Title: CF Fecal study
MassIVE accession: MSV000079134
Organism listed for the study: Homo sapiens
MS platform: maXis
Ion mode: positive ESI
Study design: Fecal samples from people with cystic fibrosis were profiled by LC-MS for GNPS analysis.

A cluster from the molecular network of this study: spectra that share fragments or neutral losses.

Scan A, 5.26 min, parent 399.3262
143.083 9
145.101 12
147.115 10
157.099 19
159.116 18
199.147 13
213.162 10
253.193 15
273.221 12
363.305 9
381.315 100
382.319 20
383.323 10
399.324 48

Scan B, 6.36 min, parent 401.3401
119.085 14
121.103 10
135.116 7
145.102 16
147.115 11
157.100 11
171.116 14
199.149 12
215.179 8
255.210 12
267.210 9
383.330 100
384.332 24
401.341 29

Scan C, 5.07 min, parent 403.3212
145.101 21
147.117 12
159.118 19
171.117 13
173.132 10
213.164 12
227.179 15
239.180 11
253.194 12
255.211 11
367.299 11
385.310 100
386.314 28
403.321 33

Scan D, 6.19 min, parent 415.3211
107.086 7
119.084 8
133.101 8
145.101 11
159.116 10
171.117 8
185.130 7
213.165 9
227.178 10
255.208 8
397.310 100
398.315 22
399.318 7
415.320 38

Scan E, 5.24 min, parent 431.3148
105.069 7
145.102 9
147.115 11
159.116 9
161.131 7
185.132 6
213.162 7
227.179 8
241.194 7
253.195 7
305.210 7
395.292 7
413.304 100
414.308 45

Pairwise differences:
D vs C: delta m/z 12.000, +C
D vs A: delta m/z 15.995, +O
D vs B: delta m/z 13.981, +O -H2
E vs D: delta m/z 15.994, +O

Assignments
D: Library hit: trihydroxycholestanoic acid; C27H46O5; [M+H-2H2O]+; C12(C)C(O)CC3C(C(O)CC4CC(O)CCC43C)C1CCC2C(C)CCCC(C)C(=O)O. Belongs to Lipids and lipid-like molecules > Steroids and steroid derivatives.
C: The ion is C26H43O3+. Class: Steroids and steroid derivatives.
A: The ion is C27H43O2+. Class: Steroids and steroid derivatives.
B: Assigned ions: 383.330 C27H43O+, 171.116 C13H15+, 145.102 C11H13+, 119.085 C9H11+. The ion is C27H45O2+. Class: Steroids and steroid derivatives.
E: Fragment formulas: 413.304 C27H41O3+, 305.210 C19H29O3+, 227.179 C17H23+. The ion is C27H43O4+. Class: Steroids and steroid derivatives.
